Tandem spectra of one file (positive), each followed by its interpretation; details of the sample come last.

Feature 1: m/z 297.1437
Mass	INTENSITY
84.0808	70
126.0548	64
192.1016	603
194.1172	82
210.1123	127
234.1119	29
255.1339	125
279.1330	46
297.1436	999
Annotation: Main product ions: 210.1123 C11H16NO3+, 192.1016 C11H14NO2+. Likely formula C14H20N2O5 ([M+H]+, ion C14H21N2O5+). Class: Carboxylic acids and derivatives. It comes off at 31 s.
Ranked candidates for C14H20N2O5 [M+H]+: CC(=O)NC(CCCCn1cc(O)c(=O)cc1C)C(=O)O (in silico): 0.10 | CC(=O)NC(CCCCn1ccc(=O)c(O)c1C)C(=O)O (in silico): 0.05 | CC(=O)NC(CCCCNCC(=O)c1ccco1)C(=O)O (in silico): 0.03 | something else: 0.82

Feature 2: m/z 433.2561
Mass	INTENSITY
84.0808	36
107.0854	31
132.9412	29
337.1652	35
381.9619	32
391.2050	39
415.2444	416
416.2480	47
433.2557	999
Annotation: Peaks explained: 415.2444 C23H36NaO5+, 107.0854 C8H11+. The ion is C23H38NaO6+. It comes off at 185 s.
Ranked candidates for C23H38O6 [M+Na]+: ornoprostil, CCCCC(C)CC(O)C=CC1C(O)CC(=O)C1CC(=O)CCCCC(=O)OC: 0.45 | CCCCCC(O)C=CC1C(O)CC(=O)C1CC=CCCCCOC(=O)COC: 0.04 | something else: 0.51

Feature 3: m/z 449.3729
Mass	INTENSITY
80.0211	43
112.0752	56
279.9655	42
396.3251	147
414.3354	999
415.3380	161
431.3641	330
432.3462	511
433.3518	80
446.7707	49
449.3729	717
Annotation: Peaks explained: 432.3462 C27H46NO3+, 431.3641 C27H47N2O2+, 414.3354 C27H44NO2+. Likely formula C27H48N2O3 ([M+H]+, ion C27H49N2O3+). Class: Steroids and steroid derivatives. It comes off at 243 s.
Ranked candidates for C27H48N2O3 [M+H]+: CC(CCC(=O)NCCCN)C1CCC2C3CC(O)C4CC(O)CCC4(C)C3CCC12C (in silico): 0.11 | CC(CCC(=O)NCCCN)C1CCC2C3CCC4CC(O)CCC4(C)C3CC(O)C12C (in silico): 0.09 | something else: 0.80

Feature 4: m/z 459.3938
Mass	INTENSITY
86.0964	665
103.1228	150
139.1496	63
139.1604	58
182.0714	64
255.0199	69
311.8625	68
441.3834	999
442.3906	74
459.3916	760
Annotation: Fragment formulas: 441.3834 C29H49N2O+, 103.1228 C5H15N2+, 86.0964 C5H12N+. The ion is C29H51N2O2+. It comes off at 258 s.

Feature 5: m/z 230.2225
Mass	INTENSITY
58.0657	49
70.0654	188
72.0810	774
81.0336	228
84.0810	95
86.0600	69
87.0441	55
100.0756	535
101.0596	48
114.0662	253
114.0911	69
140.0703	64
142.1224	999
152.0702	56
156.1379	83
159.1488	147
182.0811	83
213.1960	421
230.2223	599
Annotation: Fragments: 142.1224 C8H16NO+, 72.0810 C4H10N+. Likely formula C12H27N3O ([M+H]+, ion C12H28N3O+). Class: Carboximidic acids and derivatives. It comes off at 23 s.
Ranked candidates for C12H27N3O [M+H]+: CCCCC(=O)NCCCNCCCCN (in silico): 0.11 | CC(C)CC(=O)NCCCNCCCCN (in silico): 0.05 | something else: 0.84

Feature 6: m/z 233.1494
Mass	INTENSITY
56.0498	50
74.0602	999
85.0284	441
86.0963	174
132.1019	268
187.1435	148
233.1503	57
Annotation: Peaks explained: 132.1019 C6H14NO2+, 85.0284 C4H5O2+, 74.0602 C3H8NO+. Likely formula C10H20N2O4 ([M+H]+, ion C10H21N2O4+). Class: Carboxylic acids and derivatives. It comes off at 36 s.

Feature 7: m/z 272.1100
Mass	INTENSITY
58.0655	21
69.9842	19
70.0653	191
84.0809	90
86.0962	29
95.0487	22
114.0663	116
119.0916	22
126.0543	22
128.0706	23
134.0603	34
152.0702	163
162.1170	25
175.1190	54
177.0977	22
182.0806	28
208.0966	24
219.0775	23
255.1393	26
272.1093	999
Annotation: The ion is C10H19NNaO6+. Another ion of the same compound would help confirm this. It comes off at 25 s.

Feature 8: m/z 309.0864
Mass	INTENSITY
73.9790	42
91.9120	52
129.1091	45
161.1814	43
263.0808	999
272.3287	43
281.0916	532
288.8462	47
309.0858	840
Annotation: Fragments: 281.0916 C16H13N2O3+, 263.0808 C16H11N2O2+. Likely formula C17H12N2O4 ([M+H]+, ion C17H13N2O4+). It comes off at 229 s.
Ranked candidates for C17H12N2O4 [M+H]+: Flazin, O=C(O)c1cc2c([nH]c3ccccc32)c(-c2ccc(CO)o2)n1: 0.46 | something else: 0.54

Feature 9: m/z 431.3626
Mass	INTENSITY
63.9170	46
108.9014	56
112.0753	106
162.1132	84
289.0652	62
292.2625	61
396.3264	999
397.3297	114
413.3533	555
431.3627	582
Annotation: Assigned ions: 413.3533 C27H45N2O+, 396.3264 C27H42NO+. Likely formula C27H46N2O2 ([M+H]+, ion C27H47N2O2+). Class: Steroids and steroid derivatives. It comes off at 252 s.
Ranked candidates for C27H46N2O2 [M+H]+: Solanocapsine, CC1CNC2C(C)C3C(CC4C5CCC6CC(N)CCC6(C)C5CCC43C)OC2(O)C1: 0.30 | CC1CNC2CC3C(CC4(C)C5CCC6CC(N)CCC6(C)C5CCC34C)OC2(O)C1: 0.08 | CC1CNC(C(C)C2C(O)CC3C4CCC5CC(N)C=CC5(C)C4CCC32C)C(O)C1 (in silico): 0.04 | something else: 0.58

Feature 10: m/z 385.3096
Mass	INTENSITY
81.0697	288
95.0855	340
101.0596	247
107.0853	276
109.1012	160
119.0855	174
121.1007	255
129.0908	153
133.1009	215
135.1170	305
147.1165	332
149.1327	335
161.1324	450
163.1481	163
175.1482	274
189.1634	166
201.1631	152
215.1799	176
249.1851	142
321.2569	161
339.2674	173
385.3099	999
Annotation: Assigned ions: 161.1324 C12H17+, 149.1327 C11H17+, 147.1165 C11H15+, 95.0855 C7H11+. The ion is C26H41O2+. It comes off at 384 s.

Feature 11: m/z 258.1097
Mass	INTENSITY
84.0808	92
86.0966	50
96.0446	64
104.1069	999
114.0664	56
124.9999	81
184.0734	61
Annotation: Fragments: 124.9999 C2H6O4P+, 104.1069 C5H14NO+. Level 3: C8H20NO6P | [M+H]+ | Glycero-3-phosphocholine or isomer | C[N+](C)(C)CCOP(=O)([O-])OCC(O)CO. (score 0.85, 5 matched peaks). It comes off at 25 s.

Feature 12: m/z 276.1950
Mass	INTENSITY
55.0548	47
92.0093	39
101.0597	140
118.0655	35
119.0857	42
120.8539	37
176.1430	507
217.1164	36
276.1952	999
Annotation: Fragments: 176.1430 C12H18N+, 101.0597 C5H9O2+, 55.0548 C4H7+. The ion is C17H26NO2+. It comes off at 213 s.

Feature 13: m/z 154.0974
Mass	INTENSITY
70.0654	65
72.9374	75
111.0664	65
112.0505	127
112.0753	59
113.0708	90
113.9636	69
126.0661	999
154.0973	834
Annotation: Fragments: 126.0661 C5H8N3O+, 113.0708 C5H9N2O+, 112.0505 C4H6N3O+, 70.0654 C4H8N+. The ion is C7H12N3O+. It comes off at 703 s.

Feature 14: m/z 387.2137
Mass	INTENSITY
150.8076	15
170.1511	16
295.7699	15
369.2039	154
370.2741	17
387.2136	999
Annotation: The ion is C21H32NaO5+. It comes off at 274 s.

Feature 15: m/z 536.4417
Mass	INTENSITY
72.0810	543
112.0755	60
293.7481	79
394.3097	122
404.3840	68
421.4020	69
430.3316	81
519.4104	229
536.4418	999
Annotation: Likely formula C31H57N3O4 ([M+H]+, ion C31H58N3O4+). Class: Steroids and steroid derivatives. It comes off at 224 s.
Ranked candidates for C31H57N3O4 [M+H]+: CC(CCC(=O)NCCCNCCCCN)C1CCC2C3C(O)C(O)C4CC(O)CCC4(C)C3CCC12C (in silico): 0.10 | CC(CCC(=O)NCCCNCCCCN)C1C(O)CC2C3C(O)CC4CC(O)CCC4(C)C3CCC21C (in silico): 0.05 | something else: 0.85

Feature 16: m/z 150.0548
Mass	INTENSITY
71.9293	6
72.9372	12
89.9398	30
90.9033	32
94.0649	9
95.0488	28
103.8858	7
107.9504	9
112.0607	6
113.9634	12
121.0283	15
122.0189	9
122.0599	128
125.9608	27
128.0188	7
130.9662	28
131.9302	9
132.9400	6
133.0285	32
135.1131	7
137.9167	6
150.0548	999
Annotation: Fragment formulas: 133.0285 C8H5O2+, 122.0599 C7H8NO+, 121.0283 C7H5O2+, 95.0488 C6H7O+, 94.0649 C6H8N+. The ion is C8H8NO2+. It comes off at 38 s.

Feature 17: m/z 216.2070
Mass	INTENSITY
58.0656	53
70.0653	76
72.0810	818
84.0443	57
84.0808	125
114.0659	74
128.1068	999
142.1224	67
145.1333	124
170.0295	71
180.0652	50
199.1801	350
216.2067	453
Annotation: Assigned ions: 199.1801 C11H23N2O+, 128.1068 C7H14NO+, 72.0810 C4H10N+. Likely formula C11H25N3O ([M+H]+, ion C11H26N3O+). Class: Carboximidic acids and derivatives. It comes off at 20 s.
Ranked candidates for C11H25N3O [M+H]+: CCCC(=O)NCCCNCCCCN (in silico): 0.11 | N-[3-(4-aminobutylamino)propyl]-2-methylpropanamide, CC(C)C(=O)NCCCNCCCCN (in silico): 0.04 | something else: 0.85

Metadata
Organism: Rattus
Instrument: Q Exactive
Preparation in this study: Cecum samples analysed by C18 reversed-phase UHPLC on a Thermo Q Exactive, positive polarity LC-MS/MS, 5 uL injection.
Material: cecum
Method: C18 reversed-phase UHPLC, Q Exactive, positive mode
Project: SEED - Rat Cecum
Repository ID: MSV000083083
